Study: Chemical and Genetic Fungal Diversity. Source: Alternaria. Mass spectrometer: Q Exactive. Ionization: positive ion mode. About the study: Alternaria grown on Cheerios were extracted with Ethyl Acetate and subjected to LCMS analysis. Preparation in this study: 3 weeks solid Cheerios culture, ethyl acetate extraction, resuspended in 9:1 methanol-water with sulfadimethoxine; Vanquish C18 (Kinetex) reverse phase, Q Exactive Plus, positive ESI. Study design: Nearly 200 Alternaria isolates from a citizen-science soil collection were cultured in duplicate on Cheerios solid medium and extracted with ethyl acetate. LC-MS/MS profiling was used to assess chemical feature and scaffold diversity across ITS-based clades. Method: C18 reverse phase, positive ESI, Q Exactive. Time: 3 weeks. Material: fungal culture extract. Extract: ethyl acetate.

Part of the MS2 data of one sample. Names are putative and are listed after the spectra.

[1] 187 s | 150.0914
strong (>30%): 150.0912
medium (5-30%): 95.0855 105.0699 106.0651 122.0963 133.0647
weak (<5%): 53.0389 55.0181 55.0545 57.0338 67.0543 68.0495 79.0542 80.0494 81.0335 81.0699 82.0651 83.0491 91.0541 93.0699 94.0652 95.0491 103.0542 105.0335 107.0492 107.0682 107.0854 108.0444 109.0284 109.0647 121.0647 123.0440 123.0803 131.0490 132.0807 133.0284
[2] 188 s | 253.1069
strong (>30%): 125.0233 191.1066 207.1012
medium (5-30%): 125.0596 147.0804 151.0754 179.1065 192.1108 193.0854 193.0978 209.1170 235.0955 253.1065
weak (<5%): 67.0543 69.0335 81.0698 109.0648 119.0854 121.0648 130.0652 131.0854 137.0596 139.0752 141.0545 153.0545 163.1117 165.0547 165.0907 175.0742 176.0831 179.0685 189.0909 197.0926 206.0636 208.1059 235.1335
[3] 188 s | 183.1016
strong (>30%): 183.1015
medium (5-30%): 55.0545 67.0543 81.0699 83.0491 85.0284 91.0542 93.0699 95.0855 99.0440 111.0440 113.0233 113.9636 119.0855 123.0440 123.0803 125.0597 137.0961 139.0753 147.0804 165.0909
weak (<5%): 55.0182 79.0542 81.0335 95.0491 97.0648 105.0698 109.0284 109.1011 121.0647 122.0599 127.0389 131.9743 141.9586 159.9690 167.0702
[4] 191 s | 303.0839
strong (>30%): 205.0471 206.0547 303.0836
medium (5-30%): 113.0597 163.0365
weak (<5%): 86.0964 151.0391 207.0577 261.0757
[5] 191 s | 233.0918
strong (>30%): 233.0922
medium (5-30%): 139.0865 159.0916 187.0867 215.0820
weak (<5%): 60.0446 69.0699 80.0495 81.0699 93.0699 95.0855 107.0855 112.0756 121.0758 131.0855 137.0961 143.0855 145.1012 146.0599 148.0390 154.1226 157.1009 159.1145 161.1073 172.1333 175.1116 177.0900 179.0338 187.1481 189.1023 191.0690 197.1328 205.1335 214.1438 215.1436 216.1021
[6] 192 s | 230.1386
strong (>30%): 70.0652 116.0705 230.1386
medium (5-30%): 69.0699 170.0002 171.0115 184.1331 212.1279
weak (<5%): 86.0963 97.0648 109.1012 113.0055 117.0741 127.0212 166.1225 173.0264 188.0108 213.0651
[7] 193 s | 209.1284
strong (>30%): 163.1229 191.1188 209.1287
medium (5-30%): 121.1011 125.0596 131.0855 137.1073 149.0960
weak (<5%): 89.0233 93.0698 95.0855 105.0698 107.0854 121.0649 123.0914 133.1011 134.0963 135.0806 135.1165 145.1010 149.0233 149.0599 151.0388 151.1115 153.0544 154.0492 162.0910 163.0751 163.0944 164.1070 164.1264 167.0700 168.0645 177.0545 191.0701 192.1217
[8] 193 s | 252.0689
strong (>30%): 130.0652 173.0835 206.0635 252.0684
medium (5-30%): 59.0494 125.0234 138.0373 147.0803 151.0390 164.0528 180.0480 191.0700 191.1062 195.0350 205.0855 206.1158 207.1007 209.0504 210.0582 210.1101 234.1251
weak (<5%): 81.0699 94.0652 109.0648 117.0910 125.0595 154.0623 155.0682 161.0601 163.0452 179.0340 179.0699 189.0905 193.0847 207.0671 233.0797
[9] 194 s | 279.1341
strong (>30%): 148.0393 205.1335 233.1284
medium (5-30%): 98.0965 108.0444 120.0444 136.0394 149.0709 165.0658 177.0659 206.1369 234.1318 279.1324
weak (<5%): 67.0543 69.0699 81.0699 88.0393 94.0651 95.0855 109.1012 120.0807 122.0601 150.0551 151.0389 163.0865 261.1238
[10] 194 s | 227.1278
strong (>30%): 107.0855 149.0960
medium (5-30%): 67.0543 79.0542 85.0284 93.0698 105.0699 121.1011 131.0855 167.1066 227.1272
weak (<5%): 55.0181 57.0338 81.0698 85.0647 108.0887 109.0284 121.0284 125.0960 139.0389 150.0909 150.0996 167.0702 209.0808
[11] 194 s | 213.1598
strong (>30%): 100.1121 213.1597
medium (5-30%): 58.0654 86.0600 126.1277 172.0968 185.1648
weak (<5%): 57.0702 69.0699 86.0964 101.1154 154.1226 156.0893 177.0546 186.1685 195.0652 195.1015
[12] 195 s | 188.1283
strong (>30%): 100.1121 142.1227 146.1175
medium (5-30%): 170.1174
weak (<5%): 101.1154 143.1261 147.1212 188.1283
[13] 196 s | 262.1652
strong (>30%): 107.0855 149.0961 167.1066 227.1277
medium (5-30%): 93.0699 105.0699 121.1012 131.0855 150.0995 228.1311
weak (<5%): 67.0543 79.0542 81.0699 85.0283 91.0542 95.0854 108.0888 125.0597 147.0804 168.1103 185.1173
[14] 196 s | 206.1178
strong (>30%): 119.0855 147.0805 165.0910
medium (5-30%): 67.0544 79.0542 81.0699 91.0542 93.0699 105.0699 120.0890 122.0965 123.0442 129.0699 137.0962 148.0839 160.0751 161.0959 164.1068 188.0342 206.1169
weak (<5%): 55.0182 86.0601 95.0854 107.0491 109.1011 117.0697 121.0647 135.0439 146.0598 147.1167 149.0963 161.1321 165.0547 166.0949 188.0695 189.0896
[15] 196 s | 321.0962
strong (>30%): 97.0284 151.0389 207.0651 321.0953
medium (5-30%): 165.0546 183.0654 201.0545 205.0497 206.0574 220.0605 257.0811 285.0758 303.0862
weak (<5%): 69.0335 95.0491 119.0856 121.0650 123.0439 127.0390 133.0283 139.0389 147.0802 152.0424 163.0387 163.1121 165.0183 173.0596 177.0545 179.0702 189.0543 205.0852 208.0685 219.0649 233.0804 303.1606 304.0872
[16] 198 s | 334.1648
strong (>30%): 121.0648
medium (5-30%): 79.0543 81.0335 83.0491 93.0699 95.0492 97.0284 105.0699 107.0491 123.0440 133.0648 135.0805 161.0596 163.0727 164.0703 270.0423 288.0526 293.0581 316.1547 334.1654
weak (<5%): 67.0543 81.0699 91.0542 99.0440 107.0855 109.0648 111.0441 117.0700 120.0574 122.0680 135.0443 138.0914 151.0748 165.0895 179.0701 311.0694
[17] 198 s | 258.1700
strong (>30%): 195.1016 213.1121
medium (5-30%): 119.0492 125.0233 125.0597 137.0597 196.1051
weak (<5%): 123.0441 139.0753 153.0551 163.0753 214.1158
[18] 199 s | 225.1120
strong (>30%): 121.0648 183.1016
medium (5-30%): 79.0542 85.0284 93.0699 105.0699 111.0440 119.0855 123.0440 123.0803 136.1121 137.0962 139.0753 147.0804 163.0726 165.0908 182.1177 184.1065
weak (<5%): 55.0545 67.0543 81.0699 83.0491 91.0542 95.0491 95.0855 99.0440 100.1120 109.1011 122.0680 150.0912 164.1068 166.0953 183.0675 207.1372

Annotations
1 (150.0914): The ion is C9H12NO+.
Annotated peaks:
  m/z 53.0389 C4H5+ (C5H7NO lost)
  m/z 55.0181 C3H3O+ (C6H9N lost)
  m/z 55.0545 C4H7+ (C5H5NO lost)
  m/z 57.0338 C3H5O+ (C6H7N lost)
  m/z 67.0543 C5H7+ (C4H5NO lost)
  m/z 68.0495 C4H6N+ (C5H6O lost)
  m/z 79.0542 C6H7+ (C3H5NO lost)
  m/z 80.0494 C5H6N+ (C4H6O lost)
  m/z 81.0335 C5H5O+ (C4H7N lost)
  m/z 81.0699 C6H9+ (C3H3NO lost)
  m/z 82.0651 C5H8N+ (C4H4O lost)
  m/z 83.0491 C5H7O+ (C4H5N lost)
  m/z 91.0541 C7H7+ (C2H5NO lost)
  m/z 93.0699 C7H9+ (C2H3NO lost)
  m/z 94.0652 C6H8N+ (C3H4O lost)
  m/z 95.0491 C6H7O+ (C3H5N lost)
  m/z 95.0855 C7H11+ (C2HNO lost)
  m/z 103.0542 C8H7+ (CH5NO lost)
  m/z 105.0335 C7H5O+ (C2H7N lost)
  m/z 105.0699 C8H9+ (CH3NO lost)
  m/z 106.0651 C7H8N+ (C2H4O lost)
  m/z 107.0492 C7H7O+ (C2H5N lost)
  m/z 107.0854 C8H11+ (HNCO lost)
  m/z 109.0647 C7H9O+ (C2H3N lost)
  m/z 121.0647 C8H9O+ (CH3N lost)
  m/z 122.0963 C8H12N+ (CO lost)
  m/z 123.0803 C8H11O+ (HCN lost)
  m/z 132.0807 C9H10N+ (H2O lost)
  m/z 133.0647 C9H9O+ (NH3 lost)
  m/z 150.0912 C9H12NO+ (precursor)
2 (253.1069): The ion is C13H17O5+.
Annotated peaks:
  m/z 125.0233 C6H5O3+ (C7H12O2 lost)
  m/z 125.0596 C7H9O2+ (C6H8O3 lost)
  m/z 137.0596 C8H9O2+ (C5H8O3 lost)
  m/z 147.0804 C10H11O+ (C3H6O4 lost)
  m/z 151.0754 C9H11O2+ (C4H6O3 lost)
  m/z 153.0545 C8H9O3+ (C5H8O2 lost)
  m/z 179.1065 C11H15O2+ (C2H2O3 lost)
  m/z 191.1066 C12H15O2+ (CH2O3 lost)
  m/z 193.0854 C11H13O3+ (C2H4O2 lost)
  m/z 207.1012 C12H15O3+ (CH2O2 lost)
  m/z 209.1170 C12H17O3+ (CO2 lost)
  m/z 235.0955 C13H15O4+ (H2O lost)
  m/z 253.1065 C13H17O5+ (precursor)
3 (183.1016): The ion is C10H15O3+.
Annotated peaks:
  m/z 55.0182 C3H3O+ (C7H12O2 lost)
  m/z 55.0545 C4H7+ (C6H8O3 lost)
  m/z 67.0543 C5H7+ (C5H8O3 lost)
  m/z 79.0542 C6H7+ (C4H8O3 lost)
  m/z 81.0335 C5H5O+ (C5H10O2 lost)
  m/z 81.0699 C6H9+ (C4H6O3 lost)
  m/z 83.0491 C5H7O+ (C5H8O2 lost)
  m/z 85.0284 C4H5O2+ (C6H10O lost)
  m/z 91.0542 C7H7+ (C3H8O3 lost)
  m/z 93.0699 C7H9+ (C3H6O3 lost)
  m/z 95.0491 C6H7O+ (C4H8O2 lost)
  m/z 95.0855 C7H11+ (C3H4O3 lost)
  m/z 97.0648 C6H9O+ (C4H6O2 lost)
  m/z 99.0440 C5H7O2+ (C5H8O lost)
  m/z 105.0698 C8H9+ (C2H6O3 lost)
  m/z 109.0284 C6H5O2+ (C4H10O lost)
  m/z 109.1011 C8H13+ (C2H2O3 lost)
  m/z 111.0440 C6H7O2+ (C4H8O lost)
  m/z 113.0233 C5H5O3+ (C5H10 lost)
  m/z 119.0855 C9H11+ (CH2O2 + H2O lost)
  m/z 121.0647 C8H9O+ (C2H6O2 lost)
  m/z 123.0440 C7H7O2+ (C3H8O lost)
  m/z 123.0803 C8H11O+ (C2H4O2 lost)
  m/z 125.0597 C7H9O2+ (C3H6O lost)
  m/z 127.0389 C6H7O3+ (C4H8 lost)
  m/z 137.0961 C9H13O+ (CH2O2 lost)
  m/z 139.0753 C8H11O2+ (C2H4O lost)
  m/z 147.0804 C10H11O+ (2 H2O lost)
  m/z 165.0909 C10H13O2+ (H2O lost)
  m/z 167.0702 C9H11O3+ (CH4 lost)
  m/z 183.1015 C10H15O3+ (precursor)
4 (303.0839): Likely formula C14H16O6 ([M+Na]+, ion C14H16NaO6+).
Possible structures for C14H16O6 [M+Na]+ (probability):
  COc1cc(C(C)(O)C2OC(=O)C=C2C)oc(=O)c1C (in silico): 0.14
  COC1=CC(=O)OC2(C)C1C1C(OC)=CC(=O)OC12C: 0.04
  something else: 0.82
Annotated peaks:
  m/z 113.0597 C6H9O2+ (C8H7NaO4 lost)
  m/z 163.0365 C7H8NaO3+ (C7H8O3 lost)
  m/z 205.0471 C9H10NaO4+ (C5H6O2 lost)
  m/z 206.0547 C9H11NaO4+•
  m/z 303.0836 C14H16NaO6+ (precursor)
5 (233.0918): Likely formula C12H12N2O3 ([M+H]+, ion C12H13N2O3+).
Annotated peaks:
  m/z 60.0446 C2H6NO+ (C10H7NO2 lost)
  m/z 69.0699 C5H9+ (C7H4N2O3 lost)
  m/z 80.0495 C5H6N+ (C7H7NO3 lost)
  m/z 81.0699 C6H9+ (C6H4N2O3 lost)
  m/z 93.0699 C7H9+ (C5H4N2O3 lost)
  m/z 107.0855 C8H11+ (C4H2N2O3 lost)
  m/z 112.0756 C6H10NO+ (C6H3NO2 lost)
  m/z 121.0758 C7H9N2+ (C5H4O3 lost)
  m/z 131.0855 C10H11+ (C2H2N2O3 lost)
  m/z 137.0961 C9H13O+ (C3N2O2 lost)
  m/z 143.0855 C11H11+ (CH2N2O3 lost)
  m/z 145.1012 C11H13+ (CN2O3 lost)
  m/z 146.0599 C9H8NO+ (C3H5NO2 lost)
  m/z 148.0390 C8H6NO2+ (C4H7NO lost)
  m/z 159.0916 C10H11N2+ (C2H2O3 lost)
  m/z 161.1073 C10H13N2+ (C2O3 lost)
  m/z 177.0900 C11H13O2+ (CN2O lost)
  m/z 187.0867 C11H11N2O+ (CH2O2 lost)
  m/z 189.1023 C11H13N2O+ (CO2 lost)
  m/z 215.0820 C12H11N2O2+ (H2O lost)
  m/z 233.0922 C12H13N2O3+ (precursor)
6 (230.1386): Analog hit: 3-hydroxydecanoyl proline | CCCCCCCC(O)CC(=O)N1CCCC1C(=O)O | [M+H]+ | delta -56.0626 | -C4H8. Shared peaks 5, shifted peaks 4. Likely C11H19NO4, observed as [M+H]+. Suggests C4H8 fewer (shorter chain). The formula is firmer than the structure.
Annotated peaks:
  m/z 69.0699 C5H9+ (C6H11NO4 lost)
  m/z 70.0652 C4H8N+ (C7H12O4 lost)
  m/z 97.0648 C6H9O+ (C5H11NO3 lost)
  m/z 116.0705 C5H10NO2+ (C6H10O2 lost)
  m/z 166.1225 C10H16NO+ (CH2O2 + H2O lost)
  m/z 184.1331 C10H18NO2+ (CH2O2 lost)
  m/z 212.1279 C11H18NO3+ (H2O lost)
  m/z 230.1386 C11H20NO4+ (precursor)
7 (209.1284): The ion is C11H17N2O2+.
Annotated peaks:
  m/z 93.0698 C7H9+ (C4H8N2O2 lost)
  m/z 107.0854 C8H11+ (C3H6N2O2 lost)
  m/z 121.1011 C9H13+ (C2H4N2O2 lost)
  m/z 123.0914 C7H11N2+ (C4H6O2 lost)
  m/z 125.0596 C7H9O2+ (C4H8N2 lost)
  m/z 131.0855 C10H11+ (CH6N2O2 lost)
  m/z 134.0963 C9H12N+ (C2H5NO2 lost)
  m/z 137.1073 C8H13N2+ (C3H4O2 lost)
  m/z 149.0960 C10H13O+ (CH4N2O lost)
  m/z 163.1229 C10H15N2+ (CH2O2 lost)
  m/z 191.1188 C11H15N2O+ (H2O lost)
  m/z 209.1287 C11H17N2O2+ (precursor)
8 (252.0689): Likely formula C12H13NO3S ([M+H]+, ion C12H14NO3S+).
Annotated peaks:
  m/z 59.0494 C3H7O+ (C9H7NO2S lost)
  m/z 81.0699 C6H9+ (C6H5NO3S lost)
  m/z 94.0652 C6H8N+ (C6H6O3S lost)
  m/z 109.0648 C7H9O+ (C5H5NO2S lost)
  m/z 125.0234 C6H5O3+ (C6H9NS lost)
  m/z 125.0595 C7H9O2+ (C5H5NOS lost)
  m/z 130.0652 C9H8N+ (C3H6O3S lost)
  m/z 138.0373 C7H8NS+ (C5H6O3 lost)
  m/z 147.0803 C10H11O+ (C2H3NO2S lost)
  m/z 151.0390 C8H7O3+ (C4H7NS lost)
  m/z 164.0528 C9H10NS+ (C3H4O3 lost)
  m/z 173.0835 C11H11NO+•
  m/z 179.0699 C10H11O3+ (C2H3NS lost)
  m/z 180.0480 C9H10NOS+ (C3H4O2 lost)
  m/z 191.0700 C11H11O3+ (CH3NS lost)
  m/z 195.0350 C9H9NO2S+•
  m/z 205.0855 C12H13O3+ (HNS lost)
  m/z 206.0635 C11H12NOS+ (CH2O2 lost)
  m/z 210.0582 C10H12NO2S+ (C2H2O lost)
  m/z 252.0684 C12H14NO3S+ (precursor)
9 (279.1341): Tentative composition C14H19N2O4+.
Annotated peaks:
  m/z 69.0699 C5H9+
  m/z 81.0699 C6H9+ (C8H10N2O4 lost)
  m/z 95.0855 C7H11+ (C7H8N2O4 lost)
  m/z 98.0965 C6H12N+ (C8H7NO4 lost)
  m/z 108.0444 C6H6NO+ (C8H13NO3 lost)
  m/z 120.0444 C7H6NO+ (C7H13NO3 lost)
  m/z 136.0394 C7H6NO2+ (C7H13NO2 lost)
  m/z 148.0393 C8H6NO2+ (C6H13NO2 lost)
  m/z 149.0709 C8H9N2O+ (C6H10O3 lost)
  m/z 165.0658 C8H9N2O2+ (C6H10O2 lost)
  m/z 177.0659 C9H9N2O2+ (C5H10O2 lost)
  m/z 205.1335 C12H17N2O+ (C2H2O3 lost)
  m/z 233.1284 C13H17N2O2+ (CH2O2 lost)
  m/z 279.1324 C14H19N2O4+ (precursor)
10 (227.1278): The ion is C12H19O4+.
Annotated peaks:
  m/z 67.0543 C5H7+ (C7H12O4 lost)
  m/z 79.0542 C6H7+ (C6H12O4 lost)
  m/z 85.0284 C4H5O2+ (C8H14O2 lost)
  m/z 93.0698 C7H9+ (C5H10O4 lost)
  m/z 105.0699 C8H9+ (C4H10O4 lost)
  m/z 107.0855 C8H11+ (C4H8O4 lost)
  m/z 121.1011 C9H13+ (C3H6O4 lost)
  m/z 131.0855 C10H11+ (C2H8O4 lost)
  m/z 149.0960 C10H13O+ (C2H6O3 lost)
  m/z 167.1066 C10H15O2+ (C2H4O2 lost)
  m/z 227.1272 C12H19O4+ (precursor)
11 (213.1598): Likely formula C11H20N2O2 ([M+H]+, ion C11H21N2O2+).
Annotated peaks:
  m/z 58.0654 C3H8N+ (C8H13NO2 lost)
  m/z 86.0600 C4H8NO+ (C7H13NO lost)
  m/z 100.1121 C6H14N+ (C5H7NO2 lost)
  m/z 126.1277 C8H16N+ (C3H5NO2 lost)
  m/z 154.1226 C9H16NO+ (C2H5NO lost)
  m/z 185.1648 C10H21N2O+ (CO lost)
  m/z 213.1597 C11H21N2O2+ (precursor)
12 (188.1283): Likely formula C9H17NO3 ([M+H]+, ion C9H18NO3+). Likely class: Carboxylic acids and derivatives.
Possible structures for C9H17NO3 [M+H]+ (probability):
  2-acetamidoheptanoic acid, CCCCCC(NC(C)=O)C(=O)O: 0.32
  something else: 0.68
Annotated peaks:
  m/z 100.1121 C6H14N+ (C3H4O3 lost)
  m/z 142.1227 C8H16NO+ (CH2O2 lost)
  m/z 146.1175 C7H16NO2+ (C2H2O lost)
  m/z 170.1174 C9H16NO2+ (H2O lost)
  m/z 188.1283 C9H18NO3+ (precursor)
13 (262.1652): Likely formula C12H20O5 ([M+NH4]+, ion C12H24NO5+).
Annotated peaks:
  m/z 85.0283 C4H5O2+ (C8H19NO3 lost)
  m/z 93.0699 C7H9+ (C5H15NO5 lost)
  m/z 105.0699 C8H9+ (C4H15NO5 lost)
  m/z 107.0855 C8H11+ (C4H13NO5 lost)
  m/z 121.1012 C9H13+ (C3H11NO5 lost)
  m/z 131.0855 C10H11+ (C2H13NO5 lost)
  m/z 149.0961 C10H13O+ (C2H11NO4 lost)
  m/z 167.1066 C10H15O2+ (C2H9NO3 lost)
  m/z 227.1277 C12H19O4+ (H2O + NH3 lost)
14 (206.1178): The ion is C12H16NO2+.
Annotated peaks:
  m/z 55.0182 C3H3O+ (C9H13NO lost)
  m/z 67.0544 C5H7+ (C7H9NO2 lost)
  m/z 79.0542 C6H7+ (C6H9NO2 lost)
  m/z 81.0699 C6H9+ (C6H7NO2 lost)
  m/z 91.0542 C7H7+ (C5H9NO2 lost)
  m/z 93.0699 C7H9+ (C5H7NO2 lost)
  m/z 105.0699 C8H9+ (C4H7NO2 lost)
  m/z 119.0855 C9H11+ (C3H5NO2 lost)
  m/z 121.0647 C8H9O+ (C4H7NO lost)
  m/z 122.0965 C8H12N+ (C4H4O2 lost)
  m/z 123.0442 C7H7O2+ (C5H9N lost)
  m/z 129.0699 C10H9+ (C2H7NO2 lost)
  m/z 135.0439 C8H7O2+ (C4H9N lost)
  m/z 137.0962 C9H13O+ (C3H3NO lost)
  m/z 146.0598 C9H8NO+ (C3H8O lost)
  m/z 147.0805 C10H11O+ (C2H5NO lost)
  m/z 147.1167 C11H15+ (CHNO2 lost)
  m/z 160.0751 C10H10NO+ (C2H6O lost)
  m/z 161.0959 C11H13O+ (CH3NO lost)
  m/z 164.1068 C10H14NO+ (C2H2O lost)
  m/z 165.0910 C10H13O2+ (C2H3N lost)
  m/z 206.1169 C12H16NO2+ (precursor)
15 (321.0962): Likely formula C16H16O7 ([M+H]+, ion C16H17O7+).
Annotated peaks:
  m/z 69.0335 C4H5O+
  m/z 97.0284 C5H5O2+
  m/z 151.0389 C8H7O3+ (C8H10O4 lost)
  m/z 165.0546 C9H9O3+ (C7H8O4 lost)
  m/z 177.0545 C10H9O3+ (C6H8O4 lost)
  m/z 183.0654 C9H11O4+ (C7H6O3 lost)
  m/z 201.0545 C12H9O3+ (C4H8O4 lost)
  m/z 205.0497 C11H9O4+ (C5H8O3 lost)
  m/z 205.0852 C12H13O3+ (C4H4O4 lost)
  m/z 207.0651 C11H11O4+ (C5H6O3 lost)
  m/z 233.0804 C13H13O4+ (C3H4O3 lost)
  m/z 257.0811 C15H13O4+ (CH2O2 + H2O lost)
  m/z 285.0758 C16H13O5+ (2 H2O lost)
  m/z 303.0862 C16H15O6+ (H2O lost)
  m/z 321.0953 C16H17O7+ (precursor)
16 (334.1648): The ion is C18H24NO5+.
Annotated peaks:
  m/z 79.0543 C6H7+
  m/z 81.0335 C5H5O+
  m/z 81.0699 C6H9+
  m/z 83.0491 C5H7O+
  m/z 91.0542 C7H7+
  m/z 93.0699 C7H9+
  m/z 95.0492 C6H7O+
  m/z 97.0284 C5H5O2+
  m/z 105.0699 C8H9+
  m/z 107.0491 C7H7O+
  m/z 109.0648 C7H9O+
  m/z 121.0648 C8H9O+
  m/z 123.0440 C7H7O2+
  m/z 133.0648 C9H9O+
  m/z 135.0443 C8H7O2+ (C10H17NO3 lost)
  m/z 135.0805 C9H11O+ (C9H13NO4 lost)
  m/z 161.0596 C10H9O2+ (C8H15NO3 lost)
  m/z 164.0703 C9H10NO2+ (C9H14O3 lost)
  m/z 179.0701 C10H11O3+ (C8H13NO2 lost)
  m/z 316.1547 C18H22NO4+ (H2O lost)
  m/z 334.1654 C18H24NO5+ (precursor)
17 (258.1700): Likely formula C13H20O4 ([M+NH4]+, ion C13H24NO4+).
Annotated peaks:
  m/z 119.0492 C8H7O+ (C5H17NO3 lost)
  m/z 125.0233 C6H5O3+ (C7H19NO lost)
  m/z 125.0597 C7H9O2+ (C6H15NO2 lost)
  m/z 137.0597 C8H9O2+ (C5H15NO2 lost)
  m/z 195.1016 C11H15O3+ (C2H9NO lost)
  m/z 213.1121 C11H17O4+ (C2H7N lost)
18 (225.1120): Likely formula C12H16O4 ([M+H]+, ion C12H17O4+).
Annotated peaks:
  m/z 79.0542 C6H7+ (C6H10O4 lost)
  m/z 85.0284 C4H5O2+ (C8H12O2 lost)
  m/z 93.0699 C7H9+ (C5H8O4 lost)
  m/z 105.0699 C8H9+ (C4H8O4 lost)
  m/z 111.0440 C6H7O2+ (C6H10O2 lost)
  m/z 119.0855 C9H11+ (C3H6O4 lost)
  m/z 121.0648 C8H9O+ (C4H8O3 lost)
  m/z 123.0440 C7H7O2+ (C5H10O2 lost)
  m/z 123.0803 C8H11O+ (C4H6O3 lost)
  m/z 137.0962 C9H13O+ (C3H4O3 lost)
  m/z 139.0753 C8H11O2+ (C4H6O2 lost)
  m/z 147.0804 C10H11O+ (C2H6O3 lost)
  m/z 165.0908 C10H13O2+ (C2H4O2 lost)
  m/z 183.1016 C10H15O3+ (C2H2O lost)
